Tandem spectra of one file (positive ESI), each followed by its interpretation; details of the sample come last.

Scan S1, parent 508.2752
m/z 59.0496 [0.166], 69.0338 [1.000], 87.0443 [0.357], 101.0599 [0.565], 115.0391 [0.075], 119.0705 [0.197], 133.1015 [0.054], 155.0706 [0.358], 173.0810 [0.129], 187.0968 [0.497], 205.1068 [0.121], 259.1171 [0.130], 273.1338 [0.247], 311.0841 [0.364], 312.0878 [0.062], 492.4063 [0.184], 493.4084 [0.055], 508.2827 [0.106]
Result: The ion is C23H42NO11+. (p = 0.97). tR 3.4 min.
Peak formulas, by exact mass: 59.0496 = C3H7O+ | 69.0338 = C4H5O+ | 87.0443 = C4H7O2+ | 101.0599 = C5H9O2+ | 115.0391 = C5H7O3+ | 119.0705 = C5H11O3+ | 133.1015 = C10H13+ | 155.0706 = C8H11O3+ | 173.0810 = C8H13O4+ | 187.0968 = C9H15O4+ | 205.1068 = C9H17O5+ | 259.1171 = C12H19O6+ | 273.1338 = C13H21O6+

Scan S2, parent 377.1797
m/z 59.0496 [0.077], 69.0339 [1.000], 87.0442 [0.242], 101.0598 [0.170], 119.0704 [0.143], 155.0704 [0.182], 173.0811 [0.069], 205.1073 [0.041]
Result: Ion C17H29O9+, likely [M+H]+ of C17H28O9; structure open. Class: Carboxylic acids and derivatives. (p = 0.97). tR 3.4 min.
Candidates for C17H28O9 [M+H]+, with the chance of each: 15% COC(=O)CC(C)OC(=O)CC(C)OC(=O)CC(C)OC(=O)CC(C)O (in silico) | 3% COC(C)CC(=O)OC(C)CC(=O)OC(C)CC(=O)OC(C)CC(=O)O (in silico) | 82% other
Peak formulas, by exact mass: 59.0496 = C3H7O+ | 69.0339 = C4H5O+ | 87.0442 = C4H7O2+ | 101.0598 = C5H9O2+ | 119.0704 = C5H11O3+ | 155.0704 = C8H11O3+ | 173.0811 = C8H13O4+ | 205.1073 = C9H17O5+

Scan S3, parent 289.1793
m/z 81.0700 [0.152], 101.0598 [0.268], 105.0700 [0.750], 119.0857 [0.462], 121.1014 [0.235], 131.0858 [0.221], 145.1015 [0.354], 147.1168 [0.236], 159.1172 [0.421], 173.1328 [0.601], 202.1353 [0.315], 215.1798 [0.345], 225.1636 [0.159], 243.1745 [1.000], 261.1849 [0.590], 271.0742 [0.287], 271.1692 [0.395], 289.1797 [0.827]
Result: The ion is C18H25O3+. (p = 0.99). tR 3.4 min.
Peak formulas, by exact mass: 81.0700 = C6H9+ | 101.0598 = C5H9O2+ | 105.0700 = C8H9+ | 119.0857 = C9H11+ | 121.1014 = C9H13+ | 131.0858 = C10H11+ | 145.1015 = C11H13+ | 147.1168 = C11H15+ | 159.1172 = C12H15+ | 173.1328 = C13H17+ | 202.1353 = C14H18O+• | 215.1798 = C16H23+ (loss of C2H2O3) | 225.1636 = C17H21+ (loss of CH2O2 + H2O) | 243.1745 = C17H23O+ (loss of CH2O2) | 261.1849 = C17H25O2+ (loss of CO) | 271.1692 = C18H23O2+ (loss of H2O) | 289.1797 = C18H25O3+ (precursor)

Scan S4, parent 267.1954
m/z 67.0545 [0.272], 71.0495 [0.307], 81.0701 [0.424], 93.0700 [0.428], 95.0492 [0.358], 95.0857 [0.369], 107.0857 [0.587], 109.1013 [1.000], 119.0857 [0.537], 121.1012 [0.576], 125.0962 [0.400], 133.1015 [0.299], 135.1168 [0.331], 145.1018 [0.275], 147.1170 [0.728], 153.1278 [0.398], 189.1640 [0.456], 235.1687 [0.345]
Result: The ion is C16H27O3+. (p = 0.93). tR 3.5 min.
Peak formulas, by exact mass: 67.0545 = C5H7+ | 71.0495 = C4H7O+ | 81.0701 = C6H9+ | 93.0700 = C7H9+ | 95.0492 = C6H7O+ | 95.0857 = C7H11+ | 107.0857 = C8H11+ | 109.1013 = C8H13+ | 119.0857 = C9H11+ | 121.1012 = C9H13+ | 125.0962 = C8H13O+ | 133.1015 = C10H13+ | 135.1168 = C10H15+ | 145.1018 = C11H13+ | 147.1170 = C11H15+ | 153.1278 = C10H17O+ | 189.1640 = C14H21+ (loss of C2H6O3) | 235.1687 = C15H23O2+ (loss of CH4O)

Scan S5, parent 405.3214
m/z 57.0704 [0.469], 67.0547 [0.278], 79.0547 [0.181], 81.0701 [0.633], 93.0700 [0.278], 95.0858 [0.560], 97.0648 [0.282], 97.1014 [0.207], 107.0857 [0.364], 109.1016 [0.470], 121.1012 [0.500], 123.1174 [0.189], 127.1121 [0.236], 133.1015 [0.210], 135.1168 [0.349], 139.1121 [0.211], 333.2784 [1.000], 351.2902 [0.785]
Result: Ion C22H45O6+, likely [M+H]+ of C22H44O6; structure open. Class: Fatty Acyls. (p = 0.96). tR 3.5 min.
Candidates for C22H44O6 [M+H]+, with the chance of each: 7% CCCCCCCC(O)C(O)CCC(O)C(O)CCCCCCCCC(=O)O (in silico) | 7% 3,5,10,14,15-pentahydroxy-12,16-dimethylicosan-2-one, CCCCC(C)C(O)C(O)CC(C)CC(O)CCCCC(O)CC(O)C(C)=O | 7% 9,10,12,13-tetrahydroxydocosanoic acid, CCCCCCCCCC(O)C(O)CC(O)C(O)CCCCCCCC(=O)O | 79% other
Peak formulas, by exact mass: 57.0704 = C4H9+ | 67.0547 = C5H7+ | 79.0547 = C6H7+ | 81.0701 = C6H9+ | 93.0700 = C7H9+ | 95.0858 = C7H11+ | 97.0648 = C6H9O+ | 97.1014 = C7H13+ | 107.0857 = C8H11+ | 109.1016 = C8H13+ | 121.1012 = C9H13+ | 123.1174 = C9H15+ | 127.1121 = C8H15O+ | 133.1015 = C10H13+ | 135.1168 = C10H15+ | 139.1121 = C9H15O+ | 333.2784 = C22H37O2+ (loss of H8O4) | 351.2902 = C22H39O3+ (loss of 3 H2O)

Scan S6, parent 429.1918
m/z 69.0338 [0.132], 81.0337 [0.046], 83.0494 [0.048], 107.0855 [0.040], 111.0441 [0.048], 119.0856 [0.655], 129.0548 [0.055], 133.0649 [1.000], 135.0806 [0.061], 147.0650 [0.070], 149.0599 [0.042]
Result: The ion is C24H29O7+. (p = 0.94). tR 3.5 min.
Peak formulas, by exact mass: 69.0338 = C4H5O+ | 81.0337 = C5H5O+ | 83.0494 = C5H7O+ | 107.0855 = C8H11+ | 111.0441 = C6H7O2+ | 119.0856 = C9H11+ | 129.0548 = C6H9O3+ | 133.0649 = C9H9O+ | 135.0806 = C9H11O+ | 147.0650 = C6H11O4+ | 149.0599 = C9H9O2+

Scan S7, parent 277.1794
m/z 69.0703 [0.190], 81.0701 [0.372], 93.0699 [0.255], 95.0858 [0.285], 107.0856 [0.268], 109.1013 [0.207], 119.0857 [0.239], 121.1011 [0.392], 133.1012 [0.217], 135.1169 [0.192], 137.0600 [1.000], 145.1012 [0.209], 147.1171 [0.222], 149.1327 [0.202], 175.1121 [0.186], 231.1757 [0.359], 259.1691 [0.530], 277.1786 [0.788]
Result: The ion is C17H25O3+. (p = 1.00). tR 3.5 min.
Peak formulas, by exact mass: 69.0703 = C5H9+ | 81.0701 = C6H9+ | 93.0699 = C7H9+ | 95.0858 = C7H11+ | 107.0856 = C8H11+ | 109.1013 = C8H13+ | 119.0857 = C9H11+ | 121.1011 = C9H13+ | 133.1012 = C10H13+ | 135.1169 = C10H15+ | 137.0600 = C8H9O2+ | 145.1012 = C11H13+ | 147.1171 = C11H15+ | 149.1327 = C11H17+ | 175.1121 = C12H15O+ | 231.1757 = C16H23O+ (loss of CH2O2) | 259.1691 = C17H23O2+ (loss of H2O) | 277.1786 = C17H25O3+ (precursor)

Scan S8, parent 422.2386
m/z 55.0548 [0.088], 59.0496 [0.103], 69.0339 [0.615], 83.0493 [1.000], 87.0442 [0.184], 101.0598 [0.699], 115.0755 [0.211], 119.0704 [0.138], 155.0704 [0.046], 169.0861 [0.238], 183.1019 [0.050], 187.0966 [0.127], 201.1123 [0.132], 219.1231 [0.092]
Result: Ion C19H36NO9+, likely [M+NH4]+ of C19H32O9; structure open. Class: Carboxylic acids and derivatives. (p = 0.97). tR 3.6 min.
Peak formulas, by exact mass: 55.0548 = C4H7+ | 59.0496 = C3H7O+ | 69.0339 = C4H5O+ | 83.0493 = C5H7O+ | 87.0442 = C4H7O2+ | 101.0598 = C5H9O2+ | 115.0755 = C6H11O2+ | 119.0704 = C5H11O3+ | 155.0704 = C8H11O3+ | 169.0861 = C9H13O3+ | 183.1019 = C10H15O3+ | 187.0966 = C9H15O4+ | 201.1123 = C10H17O4+ | 219.1231 = C10H19O5+

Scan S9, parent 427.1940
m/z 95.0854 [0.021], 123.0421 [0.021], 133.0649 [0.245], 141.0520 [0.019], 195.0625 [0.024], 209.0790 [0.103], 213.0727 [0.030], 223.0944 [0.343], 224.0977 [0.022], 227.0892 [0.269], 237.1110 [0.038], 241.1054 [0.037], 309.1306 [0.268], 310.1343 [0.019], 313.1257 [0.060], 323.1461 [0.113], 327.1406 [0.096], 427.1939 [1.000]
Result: Ion C19H32NaO9+, likely [M+Na]+ of C19H32O9; structure open. (p = 0.94). tR 3.6 min.
Peak formulas, by exact mass: 95.0854 = C7H11+ | 123.0421 = C5H8NaO2+ | 133.0649 = C9H9O+ | 141.0520 = C5H10NaO3+ | 195.0625 = C8H12NaO4+ | 209.0790 = C9H14NaO4+ | 213.0727 = C8H14NaO5+ | 223.0944 = C10H16NaO4+ | 227.0892 = C9H16NaO5+ | 237.1110 = C11H18NaO4+ | 241.1054 = C10H18NaO5+ | 309.1306 = C14H22NaO6+ | 313.1257 = C13H22NaO7+ | 323.1461 = C15H24NaO6+ | 327.1406 = C14H24NaO7+ | 427.1939 = C19H32NaO9+ (precursor)

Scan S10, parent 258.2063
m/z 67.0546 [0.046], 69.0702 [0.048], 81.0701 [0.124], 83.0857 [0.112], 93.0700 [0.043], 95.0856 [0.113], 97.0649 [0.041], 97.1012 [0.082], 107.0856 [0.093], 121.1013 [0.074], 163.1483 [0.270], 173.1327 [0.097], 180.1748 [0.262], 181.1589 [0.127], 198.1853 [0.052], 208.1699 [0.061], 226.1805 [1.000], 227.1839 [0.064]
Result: Ion C14H28NO3+, likely [M+H]+ of C14H27NO3; structure open. (p = 0.99). tR 3.6 min.
Candidates for C14H27NO3 [M+H]+, with the chance of each: 9% COC(=O)CCCCCCCCCCCC(N)=O (in silico) | 3% 14-amino-14-oxotetradecanoic acid, NC(=O)CCCCCCCCCCCCC(=O)O (in silico) | 88% other
Peak formulas, by exact mass: 67.0546 = C5H7+ | 69.0702 = C5H9+ | 81.0701 = C6H9+ | 83.0857 = C6H11+ | 93.0700 = C7H9+ | 95.0856 = C7H11+ | 97.0649 = C6H9O+ | 97.1012 = C7H13+ | 107.0856 = C8H11+ | 121.1013 = C9H13+ | 163.1483 = C12H19+ (loss of C2H9NO3) | 173.1327 = C13H17+ (loss of CH11NO3) | 180.1748 = C12H22N+ (loss of C2H6O3) | 181.1589 = C12H21O+ (loss of C2H7NO2) | 198.1853 = C12H24NO+ (loss of C2H4O2) | 208.1699 = C13H22NO+ (loss of CH6O2) | 226.1805 = C13H24NO2+ (loss of CH4O)

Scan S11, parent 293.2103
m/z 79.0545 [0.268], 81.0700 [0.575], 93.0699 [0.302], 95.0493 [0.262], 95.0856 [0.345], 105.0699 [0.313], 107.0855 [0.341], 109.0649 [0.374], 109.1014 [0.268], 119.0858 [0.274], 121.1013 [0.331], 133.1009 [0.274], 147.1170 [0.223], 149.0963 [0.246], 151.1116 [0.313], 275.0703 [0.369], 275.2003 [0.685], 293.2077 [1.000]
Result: Not annotated. tR 3.6 min.

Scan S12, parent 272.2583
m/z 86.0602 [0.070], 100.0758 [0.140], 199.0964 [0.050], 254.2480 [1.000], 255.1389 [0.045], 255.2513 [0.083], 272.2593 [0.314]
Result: Ion C16H34NO2+, likely [M+H]+ of C16H33NO2; structure open. (p = 0.80). tR 3.6 min.
Candidates for C16H33NO2 [M+H]+, with the chance of each: 11% CCCCCCCCCCCCN1CCOC(O)C1 (in silico) | 89% other
Peak formulas, by exact mass: 86.0602 = C4H8NO+ | 100.0758 = C5H10NO+ | 254.2480 = C16H32NO+ (loss of H2O) | 272.2593 = C16H34NO2+ (precursor)

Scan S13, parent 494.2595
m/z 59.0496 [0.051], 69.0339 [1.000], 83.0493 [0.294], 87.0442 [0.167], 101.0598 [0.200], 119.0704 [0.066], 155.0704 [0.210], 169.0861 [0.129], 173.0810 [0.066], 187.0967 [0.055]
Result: Ion C22H40NO11+, likely [M+NH4]+ of C22H36O11; structure open. (p = 0.99). tR 3.6 min.
Peak formulas, by exact mass: 59.0496 = C3H7O+ | 69.0339 = C4H5O+ | 83.0493 = C5H7O+ | 87.0442 = C4H7O2+ | 101.0598 = C5H9O2+ | 119.0704 = C5H11O3+ | 155.0704 = C8H11O3+ | 169.0861 = C9H13O3+ | 173.0810 = C8H13O4+ | 187.0967 = C9H15O4+

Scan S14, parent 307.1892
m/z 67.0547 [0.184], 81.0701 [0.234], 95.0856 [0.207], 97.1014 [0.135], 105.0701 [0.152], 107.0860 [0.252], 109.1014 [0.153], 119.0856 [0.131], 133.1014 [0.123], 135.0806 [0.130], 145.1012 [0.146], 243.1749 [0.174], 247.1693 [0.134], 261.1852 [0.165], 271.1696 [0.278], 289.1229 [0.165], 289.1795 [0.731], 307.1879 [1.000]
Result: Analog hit: FA 18:2;O3 | [M+H-2H2O]+ | delta +13.9793 | +O -H2. That gives C18H27O4+. The scaffold is a hypothesis. tR 3.6 min.
Peak formulas, by exact mass: 67.0547 = C5H7+ | 81.0701 = C6H9+ | 95.0856 = C7H11+ | 97.1014 = C7H13+ | 105.0701 = C8H9+ | 107.0860 = C8H11+ | 109.1014 = C8H13+ | 119.0856 = C9H11+ | 133.1014 = C10H13+ | 135.0806 = C9H11O+ | 145.1012 = C11H13+ | 243.1749 = C17H23O+ (loss of CH2O2 + H2O) | 261.1852 = C17H25O2+ (loss of CH2O2) | 271.1696 = C18H23O2+ (loss of 2 H2O) | 289.1795 = C18H25O3+ (loss of H2O) | 307.1879 = C18H27O4+ (precursor)

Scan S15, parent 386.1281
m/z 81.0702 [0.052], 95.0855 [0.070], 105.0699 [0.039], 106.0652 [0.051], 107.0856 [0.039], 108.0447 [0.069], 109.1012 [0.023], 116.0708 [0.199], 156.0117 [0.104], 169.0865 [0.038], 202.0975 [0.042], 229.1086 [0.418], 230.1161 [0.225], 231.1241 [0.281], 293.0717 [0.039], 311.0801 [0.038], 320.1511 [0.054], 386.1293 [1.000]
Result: Ion C18H20N5O3S+, likely [M+H]+ of C18H19N5O3S; structure open. (p = 0.91). tR 3.6 min.
Peak formulas, by exact mass: 81.0702 = C6H9+ | 95.0855 = C7H11+ | 105.0699 = C8H9+ | 106.0652 = C7H8N+ | 107.0856 = C8H11+ | 108.0447 = C6H6NO+ | 109.1012 = C8H13+ | 116.0708 = C5H10NO2+ | 156.0117 = C6H6NO2S+ | 169.0865 = C9H13O3+ | 202.0975 = C11H12N3O+ | 229.1086 = C12H13N4O+ | 230.1161 = C12H14N4O+• | 231.1241 = C12H15N4O+ | 293.0717 = C12H13N4O3S+ (loss of C6H7N) | 320.1511 = C18H18N5O+ (loss of H2O2S) | 386.1293 = C18H20N5O3S+ (precursor)

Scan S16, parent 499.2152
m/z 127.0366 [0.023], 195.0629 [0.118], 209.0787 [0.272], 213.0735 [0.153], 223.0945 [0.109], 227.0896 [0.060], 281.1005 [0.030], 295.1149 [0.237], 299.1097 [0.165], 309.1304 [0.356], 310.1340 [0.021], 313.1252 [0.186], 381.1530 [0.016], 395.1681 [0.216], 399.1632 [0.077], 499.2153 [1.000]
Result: Ion C22H36NaO11+, likely [M+Na]+ of C22H36O11; structure open. (p = 0.99). tR 3.6 min.
Peak formulas, by exact mass: 127.0366 = C4H8NaO3+ | 195.0629 = C8H12NaO4+ | 209.0787 = C9H14NaO4+ | 213.0735 = C8H14NaO5+ | 223.0945 = C10H16NaO4+ | 227.0896 = C9H16NaO5+ | 281.1005 = C12H18NaO6+ | 295.1149 = C13H20NaO6+ | 299.1097 = C12H20NaO7+ | 309.1304 = C14H22NaO6+ | 313.1252 = C13H22NaO7+ | 395.1681 = C18H28NaO8+ | 499.2153 = C22H36NaO11+ (precursor)

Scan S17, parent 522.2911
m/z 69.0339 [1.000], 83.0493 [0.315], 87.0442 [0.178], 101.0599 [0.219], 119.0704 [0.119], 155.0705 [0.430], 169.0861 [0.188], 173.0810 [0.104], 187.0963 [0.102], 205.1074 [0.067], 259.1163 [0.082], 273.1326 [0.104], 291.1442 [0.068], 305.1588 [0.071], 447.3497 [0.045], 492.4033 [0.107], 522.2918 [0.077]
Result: Ion C24H44NO11+, likely [M+NH4]+ of C24H40O11; structure open. Class: Carboxylic acids and derivatives. (p = 0.94). tR 3.6 min.
Peak formulas, by exact mass: 69.0339 = C4H5O+ | 83.0493 = C5H7O+ | 87.0442 = C4H7O2+ | 101.0599 = C5H9O2+ | 119.0704 = C5H11O3+ | 155.0705 = C8H11O3+ | 169.0861 = C9H13O3+ | 173.0810 = C8H13O4+ | 187.0963 = C9H15O4+ | 205.1074 = C9H17O5+ | 273.1326 = C13H21O6+ | 291.1442 = C13H23O7+ | 305.1588 = C14H25O7+ | 522.2918 = C24H44NO11+ (precursor)

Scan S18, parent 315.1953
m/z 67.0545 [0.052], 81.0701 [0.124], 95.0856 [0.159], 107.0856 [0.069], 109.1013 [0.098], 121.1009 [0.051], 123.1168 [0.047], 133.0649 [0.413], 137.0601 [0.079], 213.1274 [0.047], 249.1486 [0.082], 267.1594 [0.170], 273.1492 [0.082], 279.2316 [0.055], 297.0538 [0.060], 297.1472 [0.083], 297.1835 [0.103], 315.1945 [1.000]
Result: The ion is C20H27O3+. (p = 0.99). tR 3.6 min.
Candidates for C20H26O3 [M+H]+, with the chance of each: 15% Kahweol, CC12C=Cc3occc3C1CCC13CC(CCC12)C(O)(CO)C3 | 85% other
Peak formulas, by exact mass: 67.0545 = C5H7+ | 81.0701 = C6H9+ | 95.0856 = C7H11+ | 107.0856 = C8H11+ | 109.1013 = C8H13+ | 121.1009 = C9H13+ | 123.1168 = C9H15+ | 133.0649 = C9H9O+ | 137.0601 = C8H9O2+ | 213.1274 = C15H17O+ | 249.1486 = C15H21O3+ (loss of C5H6) | 273.1492 = C17H21O3+ (loss of C3H6) | 297.1835 = C20H25O2+ (loss of H2O) | 315.1945 = C20H27O3+ (precursor)

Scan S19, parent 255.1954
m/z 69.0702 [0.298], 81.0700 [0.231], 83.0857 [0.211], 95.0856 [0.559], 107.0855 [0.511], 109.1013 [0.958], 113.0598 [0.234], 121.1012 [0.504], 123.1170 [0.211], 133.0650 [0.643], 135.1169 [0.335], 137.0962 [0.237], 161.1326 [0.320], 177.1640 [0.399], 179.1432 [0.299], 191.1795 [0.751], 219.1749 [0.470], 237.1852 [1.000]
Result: The ion is C15H27O3+. (p = 1.00). tR 3.6 min.
Peak formulas, by exact mass: 69.0702 = C5H9+ | 81.0700 = C6H9+ | 83.0857 = C6H11+ | 95.0856 = C7H11+ | 107.0855 = C8H11+ | 109.1013 = C8H13+ | 113.0598 = C6H9O2+ | 121.1012 = C9H13+ | 123.1170 = C9H15+ | 133.0650 = C9H9O+ | 135.1169 = C10H15+ | 137.0962 = C9H13O+ | 161.1326 = C12H17+ (loss of C3H10O3) | 177.1640 = C13H21+ (loss of C2H6O3) | 179.1432 = C12H19O+ (loss of C3H8O2) | 191.1795 = C14H23+ (loss of CH2O2 + H2O) | 219.1749 = C15H23O+ (loss of 2 H2O) | 237.1852 = C15H25O2+ (loss of H2O)

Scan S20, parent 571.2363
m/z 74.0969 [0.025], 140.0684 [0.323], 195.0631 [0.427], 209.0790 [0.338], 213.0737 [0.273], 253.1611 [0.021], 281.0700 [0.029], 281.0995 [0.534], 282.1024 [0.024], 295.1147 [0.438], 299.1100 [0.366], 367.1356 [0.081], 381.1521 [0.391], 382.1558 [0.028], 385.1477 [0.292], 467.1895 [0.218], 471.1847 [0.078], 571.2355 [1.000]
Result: Ion C25H40NaO13+, likely [M+Na]+ of C25H40O13; structure open. (p = 0.97). tR 3.6 min.
Candidates for C25H40O13 [M+Na]+, with the chance of each: 18% COC(=O)CC(C)OC(=O)CC(C)OC(=O)CC(C)OC(=O)CC(C)OC(=O)CC(C)OC(=O)CC(C)O (in silico) | 4% CCC(O)C(=O)OC(CC)C(=O)OC(CC)C(=O)OC(CC)C(=O)OC(CC)C(=O)OC(CC)C(=O)OC | 78% other
Peak formulas, by exact mass: 195.0631 = C8H12NaO4+ | 209.0790 = C9H14NaO4+ | 213.0737 = C8H14NaO5+ | 281.0995 = C12H18NaO6+ | 295.1147 = C13H20NaO6+ | 299.1100 = C12H20NaO7+ | 367.1356 = C16H24NaO8+ | 381.1521 = C17H26NaO8+ | 571.2355 = C25H40NaO13+ (precursor)

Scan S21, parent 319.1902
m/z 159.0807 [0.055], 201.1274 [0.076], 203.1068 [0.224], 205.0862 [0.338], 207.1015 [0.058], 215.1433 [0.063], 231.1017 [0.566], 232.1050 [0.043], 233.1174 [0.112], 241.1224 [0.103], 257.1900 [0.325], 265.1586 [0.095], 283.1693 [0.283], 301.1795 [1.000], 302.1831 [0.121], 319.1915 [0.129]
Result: The ion is C19H27O4+. (p = 1.00). tR 3.7 min.
Peak formulas, by exact mass: 159.0807 = C11H11O+ | 201.1274 = C14H17O+ | 203.1068 = C13H15O2+ | 205.0862 = C12H13O3+ | 207.1015 = C12H15O3+ | 215.1433 = C15H19O+ | 231.1017 = C14H15O3+ (loss of C5H12O) | 233.1174 = C14H17O3+ (loss of C5H10O) | 241.1224 = C16H17O2+ (loss of C3H10O2) | 257.1900 = C18H25O+ (loss of CH2O3) | 265.1586 = C19H21O+ (loss of 3 H2O) | 283.1693 = C19H23O2+ (loss of 2 H2O) | 301.1795 = C19H25O3+ (loss of H2O) | 319.1915 = C19H27O4+ (precursor)

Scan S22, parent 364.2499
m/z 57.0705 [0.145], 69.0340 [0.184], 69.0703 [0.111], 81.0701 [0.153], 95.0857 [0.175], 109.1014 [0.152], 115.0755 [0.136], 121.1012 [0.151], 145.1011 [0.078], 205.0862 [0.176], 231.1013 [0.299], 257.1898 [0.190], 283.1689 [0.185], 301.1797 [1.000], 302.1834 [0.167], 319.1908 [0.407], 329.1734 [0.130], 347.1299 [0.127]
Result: Ion C21H34NO4+, likely [M+NH4]+ of C21H30O4; structure open. (p = 0.95). tR 3.7 min.
Peak formulas, by exact mass: 57.0705 = C4H9+ | 69.0340 = C4H5O+ | 69.0703 = C5H9+ | 81.0701 = C6H9+ | 95.0857 = C7H11+ | 109.1014 = C8H13+ | 115.0755 = C6H11O2+ | 121.1012 = C9H13+ | 145.1011 = C11H13+ | 205.0862 = C12H13O3+ | 257.1898 = C18H25O+ | 283.1689 = C19H23O2+ (loss of C2H11NO2) | 301.1797 = C19H25O3+ (loss of C2H9NO) | 319.1908 = C19H27O4+ (loss of C2H7N)

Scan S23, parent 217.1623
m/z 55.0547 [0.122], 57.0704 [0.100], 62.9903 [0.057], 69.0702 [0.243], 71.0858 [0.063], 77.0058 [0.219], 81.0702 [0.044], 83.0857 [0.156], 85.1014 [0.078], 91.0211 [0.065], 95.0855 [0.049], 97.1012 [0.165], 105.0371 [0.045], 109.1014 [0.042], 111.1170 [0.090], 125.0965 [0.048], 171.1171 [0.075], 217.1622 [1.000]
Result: Ion C12H25OS+, likely [M+H]+ of C12H24OS; structure open. (p = 0.93). tR 3.7 min.
Candidates for C12H24OS [M+H]+, with the chance of each: 10% CCCCCCCCCCCC=S=O (in silico) | 90% other
Peak formulas, by exact mass: 55.0547 = C4H7+ | 57.0704 = C4H9+ | 62.9903 = CH3OS+ | 69.0702 = C5H9+ | 71.0858 = C5H11+ | 77.0058 = C2H5OS+ | 81.0702 = C6H9+ | 83.0857 = C6H11+ | 85.1014 = C6H13+ | 91.0211 = C3H7OS+ | 95.0855 = C7H11+ | 97.1012 = C7H13+ | 105.0371 = C4H9OS+ | 109.1014 = C8H13+ | 111.1170 = C8H15+ | 125.0965 = C8H13O+ (loss of C4H12S) | 217.1622 = C12H25OS+ (precursor)

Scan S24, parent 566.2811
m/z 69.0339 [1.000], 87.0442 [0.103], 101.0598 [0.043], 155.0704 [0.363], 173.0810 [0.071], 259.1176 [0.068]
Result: Ion C25H44NO13+, likely [M+NH4]+ of C25H40O13; structure open. Class: Carboxylic acids and derivatives. (p = 0.99). tR 3.7 min.
Candidates for C25H40O13 [M+NH4]+, with the chance of each: 20% COC(=O)CC(C)OC(=O)CC(C)OC(=O)CC(C)OC(=O)CC(C)OC(=O)CC(C)OC(=O)CC(C)O (in silico) | 80% other
Peak formulas, by exact mass: 69.0339 = C4H5O+ | 87.0442 = C4H7O2+ | 101.0598 = C5H9O2+ | 155.0704 = C8H11O3+ | 173.0810 = C8H13O4+ | 259.1176 = C12H19O6+

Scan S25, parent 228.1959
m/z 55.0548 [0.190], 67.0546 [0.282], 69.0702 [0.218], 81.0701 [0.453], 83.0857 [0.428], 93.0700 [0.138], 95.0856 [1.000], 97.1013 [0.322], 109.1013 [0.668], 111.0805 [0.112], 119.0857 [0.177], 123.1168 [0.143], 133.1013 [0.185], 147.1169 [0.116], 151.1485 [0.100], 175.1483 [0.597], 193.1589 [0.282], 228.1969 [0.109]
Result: The ion is C13H26NO2+. Class: Fatty Acyls. (p = 1.00). tR 3.7 min.
Peak formulas, by exact mass: 55.0548 = C4H7+ | 67.0546 = C5H7+ | 69.0702 = C5H9+ | 81.0701 = C6H9+ | 83.0857 = C6H11+ | 93.0700 = C7H9+ | 95.0856 = C7H11+ | 97.1013 = C7H13+ | 109.1013 = C8H13+ | 111.0805 = C7H11O+ | 119.0857 = C9H11+ | 123.1168 = C9H15+ | 133.1013 = C10H13+ (loss of C3H13NO2) | 147.1169 = C11H15+ (loss of C2H11NO2) | 151.1485 = C11H19+ (loss of C2H7NO2) | 175.1483 = C13H19+ (loss of 2 H2O + NH3) | 193.1589 = C13H21O+ (loss of H2O + NH3) | 228.1969 = C13H26NO2+ (precursor)

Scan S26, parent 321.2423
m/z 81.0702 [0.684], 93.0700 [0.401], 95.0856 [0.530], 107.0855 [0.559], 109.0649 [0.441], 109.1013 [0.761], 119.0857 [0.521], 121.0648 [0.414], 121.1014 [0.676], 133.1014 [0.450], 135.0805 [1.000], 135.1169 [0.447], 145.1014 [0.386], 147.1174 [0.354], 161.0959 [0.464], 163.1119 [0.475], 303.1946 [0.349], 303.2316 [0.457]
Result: Ion C20H33O3+, likely [M+H]+ of C20H32O3; structure open. (p = 0.84). tR 3.7 min.
Peak formulas, by exact mass: 81.0702 = C6H9+ | 93.0700 = C7H9+ | 95.0856 = C7H11+ | 107.0855 = C8H11+ | 109.0649 = C7H9O+ | 109.1013 = C8H13+ | 119.0857 = C9H11+ | 121.0648 = C8H9O+ | 121.1014 = C9H13+ | 133.1014 = C10H13+ | 135.0805 = C9H11O+ | 135.1169 = C10H15+ | 145.1014 = C11H13+ | 147.1174 = C11H15+ | 161.0959 = C11H13O+ | 163.1119 = C11H15O+ | 303.2316 = C20H31O2+ (loss of H2O)

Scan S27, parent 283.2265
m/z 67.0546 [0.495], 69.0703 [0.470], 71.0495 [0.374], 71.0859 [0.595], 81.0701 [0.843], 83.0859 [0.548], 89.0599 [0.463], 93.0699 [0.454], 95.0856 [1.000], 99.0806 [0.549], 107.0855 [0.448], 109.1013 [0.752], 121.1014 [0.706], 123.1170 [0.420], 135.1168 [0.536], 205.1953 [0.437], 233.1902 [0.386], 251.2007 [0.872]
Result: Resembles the [M+H]+ spectrum of FA 18:3;O (m/z 295.2268); the precursor differs by -C. Likely C17H30O3, observed as [M+H]+. The formula is firmer than the structure. tR 3.8 min.
Peak formulas, by exact mass: 67.0546 = C5H7+ | 69.0703 = C5H9+ | 71.0495 = C4H7O+ | 71.0859 = C5H11+ | 81.0701 = C6H9+ | 83.0859 = C6H11+ | 93.0699 = C7H9+ | 95.0856 = C7H11+ | 99.0806 = C6H11O+ | 107.0855 = C8H11+ | 109.1013 = C8H13+ | 121.1014 = C9H13+ | 123.1170 = C9H15+ | 135.1168 = C10H15+

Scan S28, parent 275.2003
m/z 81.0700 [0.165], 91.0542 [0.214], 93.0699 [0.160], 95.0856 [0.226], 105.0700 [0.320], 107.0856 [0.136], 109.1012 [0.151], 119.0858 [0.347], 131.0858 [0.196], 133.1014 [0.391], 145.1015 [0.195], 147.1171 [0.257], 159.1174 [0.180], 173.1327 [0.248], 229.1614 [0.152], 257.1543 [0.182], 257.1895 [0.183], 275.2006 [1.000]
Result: The ion is C18H27O2+. Class: Fatty Acyls. (p = 1.00). tR 3.8 min.
Peak formulas, by exact mass: 81.0700 = C6H9+ | 91.0542 = C7H7+ | 93.0699 = C7H9+ | 95.0856 = C7H11+ | 105.0700 = C8H9+ | 107.0856 = C8H11+ | 109.1012 = C8H13+ | 119.0858 = C9H11+ | 131.0858 = C10H11+ | 133.1014 = C10H13+ | 145.1015 = C11H13+ | 147.1171 = C11H15+ | 159.1174 = C12H15+ | 173.1327 = C13H17+ | 257.1895 = C18H25O+ (loss of H2O) | 275.2006 = C18H27O2+ (precursor)

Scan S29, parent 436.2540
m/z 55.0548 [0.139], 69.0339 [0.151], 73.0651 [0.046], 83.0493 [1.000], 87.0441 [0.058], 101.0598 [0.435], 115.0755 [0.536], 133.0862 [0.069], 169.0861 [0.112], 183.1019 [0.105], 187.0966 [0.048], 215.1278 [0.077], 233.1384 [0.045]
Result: Ion C20H38NO9+, likely [M+NH4]+ of C20H34O9; structure open. (p = 0.99). tR 3.8 min.
Peak formulas, by exact mass: 55.0548 = C4H7+ | 69.0339 = C4H5O+ | 73.0651 = C4H9O+ | 83.0493 = C5H7O+ | 87.0441 = C4H7O2+ | 101.0598 = C5H9O2+ | 115.0755 = C6H11O2+ | 133.0862 = C6H13O3+ | 169.0861 = C9H13O3+ | 183.1019 = C10H15O3+ | 187.0966 = C9H15O4+ | 215.1278 = C11H19O4+ | 233.1384 = C11H21O5+

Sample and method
Source given for the study: environmental samples
MS platform: Q Exactive
Study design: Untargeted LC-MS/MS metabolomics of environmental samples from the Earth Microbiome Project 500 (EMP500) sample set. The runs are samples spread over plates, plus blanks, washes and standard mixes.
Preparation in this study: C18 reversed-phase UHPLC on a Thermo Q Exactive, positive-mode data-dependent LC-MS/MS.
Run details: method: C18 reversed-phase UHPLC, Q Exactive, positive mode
Dataset: EMP 500 Metabolomics
Keywords: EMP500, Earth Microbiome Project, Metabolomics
